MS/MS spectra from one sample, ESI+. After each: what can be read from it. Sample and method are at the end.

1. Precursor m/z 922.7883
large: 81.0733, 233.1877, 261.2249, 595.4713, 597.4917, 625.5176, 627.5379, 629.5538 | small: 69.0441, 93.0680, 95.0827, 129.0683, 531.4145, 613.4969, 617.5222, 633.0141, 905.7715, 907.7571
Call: Composition C59H104NO6+; not identified further. Likely class: Glycerolipids. Estimated probability 1.00. RT 10.3 min.
Peaks:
  595.4713 C39H63O4+
  597.4917 C39H65O4+
  625.5176 C41H69O4+
  627.5379 C41H71O4+

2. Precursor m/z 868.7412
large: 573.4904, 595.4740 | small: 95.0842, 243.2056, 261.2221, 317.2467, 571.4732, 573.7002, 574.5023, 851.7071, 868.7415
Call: Level 3: TG 52:6 | C55H94O6 | [M+NH4]+. RT 9.5 min.
Peaks:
  261.2221 C18H29O+
  317.2467 C21H33O2+
  571.4732 C37H63O4+
  573.4904 C37H65O4+
  574.5023 C33H68NO6+
  595.4740 C39H63O4+
  868.7415 C55H98NO6+ precursor

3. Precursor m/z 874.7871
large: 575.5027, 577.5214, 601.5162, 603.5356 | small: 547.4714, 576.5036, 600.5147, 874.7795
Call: triacylglycerol; TG 52:3; C55H100O6; [M+NH4]+. RT 10.5 min.
Peaks:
  547.4714 C35H63O4+
  575.5027 C37H67O4+
  577.5214 C37H69O4+
  601.5162 C39H69O4+
  603.5356 C39H71O4+
  874.7795 C55H104NO6+ precursor

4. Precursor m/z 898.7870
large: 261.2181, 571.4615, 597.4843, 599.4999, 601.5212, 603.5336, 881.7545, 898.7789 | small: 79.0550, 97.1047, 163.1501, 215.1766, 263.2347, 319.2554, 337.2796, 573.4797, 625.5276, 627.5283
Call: triacylglycerol; TG 54:5; C57H100O6; [M+NH4]+. Sum composition; the individual chains are not resolved. RT 10.5 min.
Peaks:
  79.0550 C6H7+
  571.4615 C36H61NO4+•
  573.4797 C36H63NO4+•
  601.5212 C39H69O4+
  603.5336 C39H71O4+
  898.7789 C57H104NO6+ precursor

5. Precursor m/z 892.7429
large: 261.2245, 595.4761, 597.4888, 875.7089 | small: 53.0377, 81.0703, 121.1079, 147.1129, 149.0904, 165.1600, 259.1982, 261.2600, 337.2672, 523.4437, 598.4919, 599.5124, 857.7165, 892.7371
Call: Lipid: TG 54:8 (C57H94O6, [M+NH4]+). RT 9.2 min.
Peaks:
  53.0377 C4H5+
  81.0703 C6H9+
  595.4761 C39H63O4+
  597.4888 C39H65O4+
  875.7089 C57H95O6+ (NH3 lost)
  892.7371 C57H98NO6+ precursor

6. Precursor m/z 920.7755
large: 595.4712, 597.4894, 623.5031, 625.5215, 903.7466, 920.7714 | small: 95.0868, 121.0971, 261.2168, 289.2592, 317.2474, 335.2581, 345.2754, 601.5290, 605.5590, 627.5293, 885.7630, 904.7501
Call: Lipid: TG 56:8 (C59H98O6, [M+NH4]+). RT 9.5 min.
Peaks:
  317.2474 C21H33O2+
  335.2581 C21H35O3+
  595.4712 C39H63O4+
  597.4894 C39H65O4+
  623.5031 C41H67O4+
  625.5215 C41H69O4+
  903.7466 C59H99O6+ (NH3 lost)
  920.7714 C59H102NO6+ precursor

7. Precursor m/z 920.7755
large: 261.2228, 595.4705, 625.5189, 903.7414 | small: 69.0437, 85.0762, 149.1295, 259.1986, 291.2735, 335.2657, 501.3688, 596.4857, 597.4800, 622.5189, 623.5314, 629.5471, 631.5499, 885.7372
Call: Level 3: TG 56:8 | C59H98O6 | [M+NH4]+. RT 9.9 min.
Peaks:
  261.2228 C18H29O+
  595.4705 C39H63O4+
  596.4857 C35H66NO6+
  622.5189 C41H68NO3+
  623.5314 C41H69NO3+•
  625.5189 C41H69O4+
  631.5499 C44H71O2+
  885.7372 C59H97O5+ (H2O + NH3 lost)
  903.7414 C59H99O6+ (NH3 lost)

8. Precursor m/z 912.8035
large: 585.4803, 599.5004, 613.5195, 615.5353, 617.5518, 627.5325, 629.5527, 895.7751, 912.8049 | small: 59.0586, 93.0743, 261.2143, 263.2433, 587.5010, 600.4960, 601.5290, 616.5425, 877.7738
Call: triacylglycerol; TG 55:5; C58H102O6; [M+NH4]+. RT 10.5 min.
Peaks:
  587.5010 C38H67O4+
  599.5004 C39H67O4+
  600.4960 C38H66NO4+
  613.5195 C40H69O4+
  615.5353 C40H71O4+
  617.5518 C40H73O4+
  627.5325 C41H71O4+
  629.5527 C41H73O4+
  895.7751 C58H103O6+ (NH3 lost)
  912.8049 C58H106NO6+ precursor

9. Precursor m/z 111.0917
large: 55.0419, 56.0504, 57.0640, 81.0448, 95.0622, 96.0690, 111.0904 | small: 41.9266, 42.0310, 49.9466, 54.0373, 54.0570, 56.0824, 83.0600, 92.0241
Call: Composition C6H11N2+; not identified further. Likely class: Azoles. Estimated probability 1.00. RT 9.3 min.
Peaks:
  56.0504 C3H6N+ (C3H5N lost)
  81.0448 C4H5N2+ (C2H6 lost)
  83.0600 C4H7N2+ (C2H4 lost)

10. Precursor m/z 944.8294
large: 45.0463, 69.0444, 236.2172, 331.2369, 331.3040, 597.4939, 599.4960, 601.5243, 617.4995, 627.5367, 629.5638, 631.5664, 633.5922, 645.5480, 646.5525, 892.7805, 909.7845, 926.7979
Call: Unassigned. RT 9.5 min.

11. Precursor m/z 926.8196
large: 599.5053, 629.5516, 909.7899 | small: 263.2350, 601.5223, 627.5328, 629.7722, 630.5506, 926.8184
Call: triacylglycerol; TG 56:5; C59H104O6; [M+NH4]+. RT 10.6 min.
Peaks:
  599.5053 C39H67O4+
  601.5223 C39H69O4+
  627.5328 C41H71O4+
  629.5516 C41H73O4+
  630.5506 C40H72NO4+
  909.7899 C59H105O6+ (NH3 lost)
  926.8184 C59H108NO6+ precursor

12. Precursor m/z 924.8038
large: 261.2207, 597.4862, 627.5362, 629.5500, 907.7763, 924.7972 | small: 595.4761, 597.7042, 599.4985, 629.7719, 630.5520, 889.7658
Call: Lipid: TG 56:6 (C59H102O6, [M+NH4]+). RT 10.4 min.
Peaks:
  261.2207 C18H29O+
  595.4761 C39H63O4+
  597.4862 C39H65O4+
  627.5362 C41H71O4+
  629.5500 C41H73O4+
  889.7658 C59H101O5+ (H2O + NH3 lost)
  907.7763 C59H103O6+ (NH3 lost)
  924.7972 C59H106NO6+ precursor

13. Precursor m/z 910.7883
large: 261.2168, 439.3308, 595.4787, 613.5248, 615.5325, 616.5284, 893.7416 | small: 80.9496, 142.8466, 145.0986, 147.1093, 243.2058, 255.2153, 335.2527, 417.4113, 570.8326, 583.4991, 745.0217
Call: Composition C58H104NO6+; not identified further. Likely class: Glycerolipids. Estimated probability 0.98. RT 10.3 min.
Peaks:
  417.4113 C29H53O+
  439.3308 C25H45NO5+•
  583.4991 C38H65NO3+•
  595.4787 C35H65NO6+•
  615.5325 C40H71O4+
  616.5284 C39H70NO4+

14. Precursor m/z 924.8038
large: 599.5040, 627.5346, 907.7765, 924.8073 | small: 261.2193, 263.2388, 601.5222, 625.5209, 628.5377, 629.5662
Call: Level 3: TG 56:6 | C59H102O6 | [M+NH4]+. Sum composition; the individual chains are not resolved. RT 10.3 min.
Peaks:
  263.2388 C18H31O+
  599.5040 C39H67O4+
  601.5222 C39H69O4+
  625.5209 C41H69O4+
  627.5346 C41H71O4+
  907.7765 C59H103O6+ (NH3 lost)
  924.8073 C59H106NO6+ precursor

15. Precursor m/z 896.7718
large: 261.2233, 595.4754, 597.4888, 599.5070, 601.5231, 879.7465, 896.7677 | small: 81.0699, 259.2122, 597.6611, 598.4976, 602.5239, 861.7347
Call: triacylglycerol; TG 54:6; C57H98O6; [M+NH4]+. RT 10.0 min.
Peaks:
  81.0699 C6H9+
  261.2233 C18H29O+
  595.4754 C39H63O4+
  597.4888 C39H65O4+
  599.5070 C39H67O4+
  601.5231 C39H69O4+
  861.7347 C57H97O5+ (H2O + NH3 lost)
  879.7465 C57H99O6+ (NH3 lost)
  896.7677 C57H102NO6+ precursor

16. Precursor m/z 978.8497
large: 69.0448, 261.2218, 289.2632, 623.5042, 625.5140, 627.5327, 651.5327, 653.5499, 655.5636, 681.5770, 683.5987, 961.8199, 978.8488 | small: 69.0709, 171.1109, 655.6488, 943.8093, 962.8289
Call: Composition C63H112NO6+; not identified further. Likely class: Glycerolipids. Estimated probability 0.98. RT 10.8 min.
Peaks:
  69.0709 C5H9+
  261.2218 C18H29O+
  623.5042 C41H67O4+
  627.5327 C41H71O4+
  651.5327 C43H71O4+
  653.5499 C43H73O4+
  655.5636 C43H75O4+
  683.5987 C45H79O4+
  943.8093 C63H107O5+ (H2O + NH3 lost)
  961.8199 C63H109O6+ (NH3 lost)
  962.8289 C63H110O6+•
  978.8488 C63H112NO6+ precursor

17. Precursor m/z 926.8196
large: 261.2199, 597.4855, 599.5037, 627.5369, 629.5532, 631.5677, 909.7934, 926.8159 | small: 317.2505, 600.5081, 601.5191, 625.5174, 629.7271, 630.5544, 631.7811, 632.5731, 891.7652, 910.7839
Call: [M+NH4]+ of TG 56:5, C59H104O6 (rule-based lipid annotation). RT 10.8 min.
Peaks:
  597.4855 C39H65O4+
  599.5037 C39H67O4+
  601.5191 C39H69O4+
  625.5174 C41H69O4+
  627.5369 C41H71O4+
  629.5532 C41H73O4+
  631.5677 C41H75O4+
  909.7934 C59H105O6+ (NH3 lost)
  910.7839 C58H104NO6+ (CH4 lost)
  926.8159 C59H108NO6+ precursor

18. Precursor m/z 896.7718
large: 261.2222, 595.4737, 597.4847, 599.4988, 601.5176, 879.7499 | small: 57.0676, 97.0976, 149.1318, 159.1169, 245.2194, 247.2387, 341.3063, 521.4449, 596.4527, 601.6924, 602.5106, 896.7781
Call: triacylglycerol; TG 54:6; C57H98O6; [M+NH4]+. RT 10.1 min.
Peaks:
  149.1318 C11H17+
  159.1169 C12H15+
  261.2222 C18H29O+
  341.3063 C21H41O3+
  595.4737 C39H63O4+
  597.4847 C39H65O4+
  601.5176 C39H69O4+
  879.7499 C57H99O6+ (NH3 lost)
  896.7781 C57H102NO6+ precursor

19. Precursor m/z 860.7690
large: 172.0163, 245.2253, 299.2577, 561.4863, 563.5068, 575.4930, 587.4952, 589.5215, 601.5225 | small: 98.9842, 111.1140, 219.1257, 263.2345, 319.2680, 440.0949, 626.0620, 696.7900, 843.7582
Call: Composition C54H102NO6+; not identified further. Likely class: Glycerolipids. Estimated probability 0.98. RT 10.4 min.
Peaks:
  219.1257 C13H17NO2+•
  245.2253 C18H29+
  299.2577 C18H35O3+
  561.4863 C36H65O4+
  563.5068 C36H67O4+
  575.4930 C36H65NO4+•
  587.4952 C37H65NO4+•
  589.5215 C38H69O4+
  601.5225 C39H69O4+

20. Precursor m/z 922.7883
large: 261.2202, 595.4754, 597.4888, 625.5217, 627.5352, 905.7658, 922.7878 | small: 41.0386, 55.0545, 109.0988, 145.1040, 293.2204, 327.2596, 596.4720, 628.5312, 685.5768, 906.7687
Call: triacylglycerol; TG 56:7; C59H100O6; [M+NH4]+. RT 10.2 min.
Peaks:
  41.0386 C3H5+
  55.0545 C4H7+
  261.2202 C18H29O+
  595.4754 C39H63O4+
  596.4720 C38H62NO4+
  597.4888 C39H65O4+
  625.5217 C41H69O4+
  627.5352 C41H71O4+
  628.5312 C40H70NO4+
  685.5768 C44H77O5+
  905.7658 C59H101O6+ (NH3 lost)
  922.7878 C59H104NO6+ precursor

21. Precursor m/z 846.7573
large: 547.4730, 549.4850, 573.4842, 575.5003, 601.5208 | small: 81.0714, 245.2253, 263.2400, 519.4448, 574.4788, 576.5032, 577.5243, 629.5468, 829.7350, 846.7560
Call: triacylglycerol; TG 50:3; C53H96O6; [M+NH4]+. RT 10.1 min.
Peaks:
  245.2253 C18H29+
  519.4448 C33H59O4+
  547.4730 C35H63O4+
  549.4850 C35H65O4+
  601.5208 C39H69O4+
  846.7560 C53H100NO6+ precursor

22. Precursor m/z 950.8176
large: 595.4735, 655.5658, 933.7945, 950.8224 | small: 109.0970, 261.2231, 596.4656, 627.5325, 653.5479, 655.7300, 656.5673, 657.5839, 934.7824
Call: Level 3: TG 58:7 | C61H104O6 | [M+NH4]+. RT 10.5 min.
Peaks:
  261.2231 C18H29O+
  595.4735 C39H63O4+
  596.4656 C38H62NO4+
  627.5325 C41H71O4+
  653.5479 C43H73O4+
  655.5658 C43H75O4+
  657.5839 C43H77O4+
  933.7945 C61H105O6+ (NH3 lost)
  934.7824 C60H104NO6+ (CH4 lost)
  950.8224 C61H108NO6+ precursor

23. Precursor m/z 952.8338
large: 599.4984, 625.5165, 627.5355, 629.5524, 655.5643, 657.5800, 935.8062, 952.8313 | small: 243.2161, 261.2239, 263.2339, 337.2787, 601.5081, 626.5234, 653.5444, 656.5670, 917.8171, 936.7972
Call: Level 3: TG 58:6 | C61H106O6 | [M+NH4]+. RT 10.7 min.
Peaks:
  625.5165 C41H69O4+
  627.5355 C41H71O4+
  629.5524 C41H73O4+
  655.5643 C43H75O4+
  657.5800 C43H77O4+
  935.8062 C61H107O6+ (NH3 lost)
  936.7972 C60H106NO6+ (CH4 lost)
  952.8313 C61H110NO6+ precursor

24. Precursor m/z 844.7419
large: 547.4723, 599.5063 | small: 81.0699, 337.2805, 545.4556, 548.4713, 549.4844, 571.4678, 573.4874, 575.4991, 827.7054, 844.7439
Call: triacylglycerol; TG 50:4; C53H94O6; [M+NH4]+. RT 9.8 min.
Peaks:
  81.0699 C6H9+
  545.4556 C35H61O4+
  547.4723 C35H63O4+
  548.4713 C34H62NO4+
  573.4874 C37H65O4+
  599.5063 C39H67O4+
  844.7439 C53H98NO6+ precursor

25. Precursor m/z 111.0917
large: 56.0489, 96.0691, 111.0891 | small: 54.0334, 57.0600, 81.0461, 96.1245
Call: Composition C6H11N2+; not identified further. Likely class: Azoles. Estimated probability 1.00. RT 9.8 min.
Peaks:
  54.0334 C3H4N+ (C3H7N lost)
  56.0489 C3H6N+ (C3H5N lost)

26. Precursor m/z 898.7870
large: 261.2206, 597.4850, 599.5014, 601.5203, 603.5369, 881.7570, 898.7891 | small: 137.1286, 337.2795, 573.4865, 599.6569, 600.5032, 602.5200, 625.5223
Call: Lipid: TG 54:5 (C57H100O6, [M+NH4]+). RT 10.4 min.
Peaks:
  261.2206 C18H29O+
  573.4865 C37H65O4+
  597.4850 C39H65O4+
  599.5014 C39H67O4+
  601.5203 C39H69O4+
  603.5369 C39H71O4+
  625.5223 C41H69O4+
  881.7570 C57H101O6+ (NH3 lost)
  898.7891 C57H104NO6+ precursor

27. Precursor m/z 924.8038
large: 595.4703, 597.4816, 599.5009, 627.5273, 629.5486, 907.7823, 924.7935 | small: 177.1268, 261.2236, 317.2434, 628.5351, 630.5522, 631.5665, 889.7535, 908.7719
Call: Level 3: TG 56:6 | C59H102O6 | [M+NH4]+. RT 10.6 min.
Peaks:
  177.1268 C12H17O+
  595.4703 C39H63O4+
  599.5009 C39H67O4+
  629.5486 C41H73O4+
  631.5665 C41H75O4+
  908.7719 C58H102NO6+ (CH4 lost)
  924.7935 C59H106NO6+ precursor

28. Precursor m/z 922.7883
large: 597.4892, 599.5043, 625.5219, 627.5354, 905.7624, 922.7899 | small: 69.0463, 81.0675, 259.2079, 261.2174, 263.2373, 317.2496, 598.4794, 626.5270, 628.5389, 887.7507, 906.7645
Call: Level 3: TG 56:7 | C59H100O6 | [M+NH4]+. RT 9.9 min.
Peaks:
  263.2373 C18H31O+
  317.2496 C21H33O2+
  597.4892 C39H65O4+
  599.5043 C39H67O4+
  625.5219 C41H69O4+
  627.5354 C41H71O4+
  887.7507 C59H99O5+ (H2O + NH3 lost)
  905.7624 C59H101O6+ (NH3 lost)
  922.7899 C59H104NO6+ precursor

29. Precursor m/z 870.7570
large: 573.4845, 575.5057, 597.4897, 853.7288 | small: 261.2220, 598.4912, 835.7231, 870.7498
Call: triacylglycerol; TG 52:5; C55H96O6; [M+NH4]+. RT 9.9 min.
Peaks:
  261.2220 C18H29O+
  575.5057 C37H67O4+
  597.4897 C39H65O4+
  835.7231 C55H95O5+ (H2O + NH3 lost)
  853.7288 C55H97O6+ (NH3 lost)
  870.7498 C55H100NO6+ precursor

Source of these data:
Species: Arabidopsis thaliana
Study design: Arabidopsis lines carrying introduced genes (lines 111 and 133) are compared with wild-type control plants by untargeted metabolomics and lipidomics.
Run details: genotype: transgenic line 111 (introduced gene); method: Q-TOF positive MS/MS
Dataset: Metabolomics Workbench ST000320 - GNPS - Single treatment gene impact on Arabidopsis metabolites
